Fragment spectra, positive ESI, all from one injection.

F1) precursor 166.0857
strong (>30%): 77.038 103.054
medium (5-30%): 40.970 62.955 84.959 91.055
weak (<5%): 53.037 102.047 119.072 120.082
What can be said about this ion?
Putatively Phenylalanine (C9H11NO2, [M+H]+): c1(CC(N)C(=O)O)ccccc1. Class: Organic acids and derivatives / Carboxylic acids and derivatives. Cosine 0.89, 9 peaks. Retention time: 101 s.
Annotated peaks: 103.054 C8H7+ loss of CH5NO2 | 91.055 C7H7+ benzyl/tropylium | 77.038 C6H5+ phenyl

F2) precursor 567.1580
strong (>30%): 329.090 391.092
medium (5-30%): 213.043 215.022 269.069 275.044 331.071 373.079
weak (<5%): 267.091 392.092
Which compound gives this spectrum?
Unknown. Retention time: 124 s.

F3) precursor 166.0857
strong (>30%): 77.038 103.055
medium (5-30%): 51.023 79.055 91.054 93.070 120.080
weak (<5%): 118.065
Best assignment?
C9H11NO2, seen as [M+H]+. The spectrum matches Phenylalanine, NC(Cc1ccccc1)C(=O)O (MSI level 2). Class: Organic acids and derivatives > Carboxylic acids and derivatives. Retention time: 98 s.
Annotated peaks: 120.080 C8H10N+ phenylalanine immonium | 118.065 C8H8N+ loss of CH4O2 | 103.055 C8H7+ loss of CH5NO2 | 93.070 C7H9+ from *Cc1ccccc1 | 91.054 C7H7+ benzyl/tropylium | 79.055 C6H7+ from *c1ccccc1 | 77.038 C6H5+ phenyl | 51.023 C4H3+ loss of C5H9NO2

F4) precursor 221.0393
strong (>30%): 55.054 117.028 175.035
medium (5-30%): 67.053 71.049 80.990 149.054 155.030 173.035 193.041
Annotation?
Best formula C6H8N2O7 as [M+H]+; not identified further. Retention time: 124 s.
Annotated peaks: 175.035 C5H7N2O5+ loss of CH2O2 | 155.030 C2H7N2O6+ loss of C4H2O | 149.054 C4H9N2O4+ loss of C2O3 | 117.028 C3H5N2O3+ loss of C3H4O4 | 71.049 C4H7O+ loss of C2H2N2O6 | 55.054 C4H7+ loss of C2H2N2O7

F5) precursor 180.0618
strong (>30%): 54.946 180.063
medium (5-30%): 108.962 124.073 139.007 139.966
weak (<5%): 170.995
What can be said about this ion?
No annotation. Retention time: 102 s.

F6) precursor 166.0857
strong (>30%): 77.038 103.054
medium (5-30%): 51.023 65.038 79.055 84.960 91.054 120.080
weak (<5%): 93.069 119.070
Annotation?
C9H11NO2, seen as [M+H]+. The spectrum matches Phenylalanine, NC(Cc1ccccc1)C(=O)O (MSI level 2). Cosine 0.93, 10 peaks. Retention time: 99 s.
Annotated peaks: 120.080 C8H10N+ phenylalanine immonium | 103.054 C8H7+ loss of CH5NO2 | 93.069 C7H9+ from *Cc1ccccc1 | 91.054 C7H7+ benzyl/tropylium | 79.055 C6H7+ from *c1ccccc1 | 77.038 C6H5+ phenyl | 65.038 C5H5+ loss of C4H7NO2 | 51.023 C4H3+ loss of C5H9NO2

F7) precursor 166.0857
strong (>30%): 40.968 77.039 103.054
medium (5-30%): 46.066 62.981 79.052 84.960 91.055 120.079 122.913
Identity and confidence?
Ion formula C9H12NO2+; adduct and structure open. Estimated probability 1.00. Retention time: 103 s.
Annotated peaks: 103.054 C8H7+ loss of CH5NO2 | 91.055 C7H7+ loss of C2H5NO2 | 77.039 C6H5+ loss of C3H7NO2 | 46.066 C2H8N+ loss of C7H4O2

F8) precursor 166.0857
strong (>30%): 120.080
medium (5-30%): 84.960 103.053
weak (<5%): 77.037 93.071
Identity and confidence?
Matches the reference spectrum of Phenylalanine. Formula C9H11NO2, ion [M+H]+, structure NC(Cc1ccccc1)C(=O)O. Class: Organic acids and derivatives / Carboxylic acids and derivatives. Retention time: 101 s.
Annotated peaks: 120.080 C8H10N+ phenylalanine immonium | 103.053 C8H7+ loss of CH5NO2 | 93.071 C7H9+ from *Cc1ccccc1

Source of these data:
Organism: Phaeobacter piscinae
MS platform: 6540 Q-TOF LC/MS
Study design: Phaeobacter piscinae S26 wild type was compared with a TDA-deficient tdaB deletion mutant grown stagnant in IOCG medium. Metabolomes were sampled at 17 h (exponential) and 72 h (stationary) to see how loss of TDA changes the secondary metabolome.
Sample metadata: genotype: wild type; strain: S26; genome: PRJNA266107; time: 72 h
Title: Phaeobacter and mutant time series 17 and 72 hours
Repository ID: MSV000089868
